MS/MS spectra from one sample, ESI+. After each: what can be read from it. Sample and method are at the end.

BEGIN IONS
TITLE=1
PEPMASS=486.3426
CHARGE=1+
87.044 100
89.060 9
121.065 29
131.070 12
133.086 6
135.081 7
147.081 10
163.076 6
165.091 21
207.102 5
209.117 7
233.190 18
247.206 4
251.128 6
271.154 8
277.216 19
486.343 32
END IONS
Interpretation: C26H48NO7+; most likely C26H44O7 as [M+NH4]+. No structure assigned. Estimated probability 0.90. Retention 638 s.
Peaks:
  486.343 C26H48NO7+ precursor
  277.216 C18H29O2+
  271.154 C14H23O5+
  251.128 C14H19O4+
  247.206 C17H27O+
  233.190 C16H25O+
  209.117 C12H17O3+
  207.102 C12H15O3+
  165.091 C10H13O2+
  163.076 C10H11O2+
  147.081 C10H11O+
  135.081 C9H11O+
  131.070 C6H11O3+
  121.065 C8H9O+
  87.044 C4H7O2+

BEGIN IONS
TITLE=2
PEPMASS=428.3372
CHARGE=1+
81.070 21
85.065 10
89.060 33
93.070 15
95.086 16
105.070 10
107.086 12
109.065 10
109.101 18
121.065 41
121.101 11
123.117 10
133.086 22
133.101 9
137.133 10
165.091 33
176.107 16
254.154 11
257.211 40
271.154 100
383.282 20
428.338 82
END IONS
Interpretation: Composition C24H46NO5+; not identified further. Estimated probability 1.00. Retention 645 s.
Peaks:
  428.338 C24H46NO5+ precursor
  271.154 C14H23O5+
  257.211 C15H29O3+
  176.107 C11H14NO+
  165.091 C10H13O2+
  137.133 C10H17+
  133.101 C10H13+
  123.117 C9H15+
  121.101 C9H13+
  121.065 C8H9O+
  109.101 C8H13+
  109.065 C7H9O+
  107.086 C8H11+
  105.070 C8H9+
  95.086 C7H11+
  93.070 C7H9+
  85.065 C5H9O+
  81.070 C6H9+

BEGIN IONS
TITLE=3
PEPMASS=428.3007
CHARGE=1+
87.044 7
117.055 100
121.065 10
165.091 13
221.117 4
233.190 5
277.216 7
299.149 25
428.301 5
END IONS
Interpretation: Composition C23H42NO6+; not identified further. Estimated probability 1.00. Retention 651 s.
Peaks:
  428.301 C23H42NO6+ precursor
  299.149 C15H23O6+
  277.216 C18H29O2+
  233.190 C16H25O+
  221.117 C13H17O3+
  165.091 C10H13O2+
  121.065 C8H9O+
  117.055 C5H9O3+
  87.044 C4H7O2+

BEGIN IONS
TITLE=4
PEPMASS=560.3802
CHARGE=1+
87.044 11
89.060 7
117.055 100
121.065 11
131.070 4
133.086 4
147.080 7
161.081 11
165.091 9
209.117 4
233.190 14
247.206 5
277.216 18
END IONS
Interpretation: C29H54NO9+; most likely C29H50O9 as [M+NH4]+. No structure assigned. Likely class: Benzene and substituted derivatives. Estimated probability 0.99. Retention 653 s.
Ranked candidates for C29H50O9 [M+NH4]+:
  COC(=O)COCCOCCOCCOCCOCCOCCOc1ccc(C(C)(C)CC(C)(C)C)cc1 (in silico) 0.22
  CCCCCCCCc1ccc(OCCOCCOCCOCCOCCOCCOCC(=O)OC)cc1 0.04
  not listed 0.74
Peaks:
  277.216 C18H29O2+
  247.206 C17H27O+
  233.190 C16H25O+
  209.117 C12H17O3+
  165.091 C10H13O2+
  161.081 C7H13O4+
  147.080 C10H11O+
  133.086 C6H13O3+
  131.070 C6H11O3+
  121.065 C8H9O+
  117.055 C5H9O3+
  89.060 C4H9O2+
  87.044 C4H7O2+

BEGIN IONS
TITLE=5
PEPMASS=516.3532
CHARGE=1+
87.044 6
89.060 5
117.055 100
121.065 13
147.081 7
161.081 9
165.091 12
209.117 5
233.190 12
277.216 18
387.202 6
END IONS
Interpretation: C27H50NO8+; most likely C27H46O8 as [M+NH4]+. No structure assigned. Estimated probability 1.00. Retention 656 s.
Ranked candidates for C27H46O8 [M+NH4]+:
  COC(=O)COCCOCCOCCOCCOCCOc1ccc(C(C)(C)CC(C)(C)C)cc1 (in silico) 0.23
  not listed 0.77
Peaks:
  387.202 C19H31O8+
  277.216 C18H29O2+
  233.190 C16H25O+
  209.117 C12H17O3+
  165.091 C10H13O2+
  161.081 C7H13O4+
  147.081 C10H11O+
  121.065 C8H9O+
  117.055 C5H9O3+
  87.044 C4H7O2+

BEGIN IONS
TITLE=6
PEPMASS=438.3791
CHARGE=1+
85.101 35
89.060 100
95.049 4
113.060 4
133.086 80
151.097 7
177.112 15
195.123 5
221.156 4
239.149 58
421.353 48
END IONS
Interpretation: C23H52NO6+; most likely C23H48O6 as [M+NH4]+. No structure assigned. Likely class: Organooxygen compounds. Estimated probability 0.99. Retention 657 s.
Ranked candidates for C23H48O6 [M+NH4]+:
  2-[2-[2-[2-(2-tridecoxyethoxy)ethoxy]ethoxy]ethoxy]ethanol, CCCCCCCCCCCCCOCCOCCOCCOCCOCCO 0.30
  not listed 0.70
Peaks:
  421.353 C23H49O6+ (NH3 lost)
  239.149 C10H23O6+
  195.123 C8H19O5+
  151.097 C6H15O4+
  113.060 C6H9O2+
  95.049 C6H7O+
  85.101 C6H13+

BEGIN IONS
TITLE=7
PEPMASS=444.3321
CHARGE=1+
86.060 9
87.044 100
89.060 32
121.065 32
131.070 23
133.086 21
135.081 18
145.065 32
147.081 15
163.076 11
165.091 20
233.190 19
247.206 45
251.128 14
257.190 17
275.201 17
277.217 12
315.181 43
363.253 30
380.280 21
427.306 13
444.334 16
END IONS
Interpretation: Composition C24H46NO6+; not identified further. Estimated probability 0.99. Retention 658 s.
Peaks:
  444.334 C24H46NO6+ precursor
  427.306 C24H43O6+ (NH3 lost)
  380.280 C22H38NO4+ (C2H8O2 lost)
  363.253 C22H35O4+ (C2H11NO2 lost)
  315.181 C16H27O6+
  233.190 C16H25O+
  165.091 C10H13O2+
  163.076 C10H11O2+
  147.081 C10H11O+
  145.065 C10H9O+
  135.081 C9H11O+
  131.070 C6H11O3+
  121.065 C8H9O+
  87.044 C4H7O2+

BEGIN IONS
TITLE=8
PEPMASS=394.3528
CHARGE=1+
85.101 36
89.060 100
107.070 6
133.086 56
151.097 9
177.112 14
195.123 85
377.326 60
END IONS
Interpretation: C21H48NO5+; most likely C21H44O5 as [M+NH4]+. No structure assigned. Estimated probability 0.94. Retention 660 s.
Ranked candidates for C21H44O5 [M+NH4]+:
  2-[2-[2-(2-tridecoxyethoxy)ethoxy]ethoxy]ethanol, CCCCCCCCCCCCCOCCOCCOCCOCCO 0.13
  2-[2-[2-(2-tridecan-7-yloxyethoxy)ethoxy]ethoxy]ethanol, CCCCCCC(CCCCCC)OCCOCCOCCOCCO 0.06
  CCCCCCCCCCCC(C)OCCOCCOCCOCCO (in silico) 0.04
  not listed 0.77
Peaks:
  377.326 C21H45O5+ (NH3 lost)
  195.123 C8H19O5+
  151.097 C6H15O4+
  107.070 C4H11O3+
  85.101 C6H13+

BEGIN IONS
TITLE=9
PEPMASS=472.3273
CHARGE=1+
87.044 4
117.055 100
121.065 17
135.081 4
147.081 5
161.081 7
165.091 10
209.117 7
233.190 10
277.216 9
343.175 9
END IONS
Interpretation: C25H46NO7+; most likely C25H42O7 as [M+NH4]+. No structure assigned. Likely class: Benzene and substituted derivatives. Estimated probability 0.97. Retention 663 s.
Ranked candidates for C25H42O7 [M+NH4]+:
  COC(=O)COCCOCCOCCOCCOc1ccc(C(C)(C)CC(C)(C)C)cc1 (in silico) 0.21
  CCCCCCCCc1ccc(OCCOCCOCCOCCOCC(=O)OC)cc1 0.04
  not listed 0.75
Peaks:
  343.175 C17H27O7+
  277.216 C18H29O2+
  233.190 C16H25O+
  209.117 C12H17O3+
  165.091 C10H13O2+
  161.081 C7H13O4+
  147.081 C10H11O+
  135.081 C9H11O+
  121.065 C8H9O+
  117.055 C5H9O3+
  87.044 C4H7O2+

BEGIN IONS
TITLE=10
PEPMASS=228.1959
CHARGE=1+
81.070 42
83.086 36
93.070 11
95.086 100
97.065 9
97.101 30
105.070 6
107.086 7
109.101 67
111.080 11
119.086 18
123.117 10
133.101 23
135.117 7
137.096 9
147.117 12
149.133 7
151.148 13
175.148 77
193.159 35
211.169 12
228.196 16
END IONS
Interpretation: Composition C13H26NO2+; not identified further. Estimated probability 1.00. Retention 664 s.
Peaks:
  228.196 C13H26NO2+ precursor
  211.169 C13H23O2+ (NH3 lost)
  193.159 C13H21O+ (H2O + NH3 lost)
  175.148 C13H19+ (2 H2O + NH3 lost)
  151.148 C11H19+ (C2H7NO2 lost)
  149.133 C11H17+ (C2H9NO2 lost)
  147.117 C11H15+ (C2H11NO2 lost)
  135.117 C10H15+ (C3H11NO2 lost)
  133.101 C10H13+ (C3H13NO2 lost)
  123.117 C9H15+
  119.086 C9H11+
  111.080 C7H11O+
  109.101 C8H13+
  107.086 C8H11+
  105.070 C8H9+
  97.101 C7H13+
  97.065 C6H9O+
  95.086 C7H11+
  93.070 C7H9+
  83.086 C6H11+
  81.070 C6H9+

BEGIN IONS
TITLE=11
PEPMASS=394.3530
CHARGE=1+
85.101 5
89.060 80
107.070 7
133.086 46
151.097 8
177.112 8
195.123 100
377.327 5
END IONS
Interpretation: C21H48NO5+; most likely C21H44O5 as [M+NH4]+. No structure assigned. Estimated probability 0.98. Retention 668 s.
Ranked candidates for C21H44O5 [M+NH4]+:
  2-[2-[2-(2-tridecoxyethoxy)ethoxy]ethoxy]ethanol, CCCCCCCCCCCCCOCCOCCOCCOCCO 0.13
  2-[2-[2-(2-tridecan-7-yloxyethoxy)ethoxy]ethoxy]ethanol, CCCCCCC(CCCCCC)OCCOCCOCCOCCO 0.06
  CCCCCCCCCCCC(C)OCCOCCOCCOCCO (in silico) 0.04
  not listed 0.77
Peaks:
  377.327 C21H45O5+ (NH3 lost)
  195.123 C8H19O5+
  151.097 C6H15O4+
  107.070 C4H11O3+
  85.101 C6H13+

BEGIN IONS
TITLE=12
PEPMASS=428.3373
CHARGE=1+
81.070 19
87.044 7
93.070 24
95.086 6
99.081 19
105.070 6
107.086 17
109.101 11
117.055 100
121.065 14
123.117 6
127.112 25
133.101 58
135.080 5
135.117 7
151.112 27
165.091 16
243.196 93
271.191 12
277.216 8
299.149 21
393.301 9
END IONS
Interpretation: Composition C24H46NO5+; not identified further. Estimated probability 0.99. Retention 670 s.
Peaks:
  393.301 C24H41O4+ (H2O + NH3 lost)
  271.191 C15H27O4+
  243.196 C14H27O3+
  165.091 C10H13O2+
  151.112 C10H15O+
  135.117 C10H15+
  135.080 C9H11O+
  133.101 C10H13+
  127.112 C8H15O+
  123.117 C9H15+
  121.065 C8H9O+
  117.055 C5H9O3+
  109.101 C8H13+
  107.086 C8H11+
  105.070 C8H9+
  99.081 C6H11O+
  95.086 C7H11+
  93.070 C7H9+
  87.044 C4H7O2+
  81.070 C6H9+

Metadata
Source given for the study: environmental samples
Mass spectrometer: Q Exactive
Preparation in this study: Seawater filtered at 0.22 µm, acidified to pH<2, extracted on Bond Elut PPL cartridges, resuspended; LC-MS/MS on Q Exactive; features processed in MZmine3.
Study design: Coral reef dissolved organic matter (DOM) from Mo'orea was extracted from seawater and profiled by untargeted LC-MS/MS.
Method: Q Exactive LC-MS/MS, PPL extract
Setting: coral reef, Mo'orea
Material: seawater DOM (PPL extract)
Dataset: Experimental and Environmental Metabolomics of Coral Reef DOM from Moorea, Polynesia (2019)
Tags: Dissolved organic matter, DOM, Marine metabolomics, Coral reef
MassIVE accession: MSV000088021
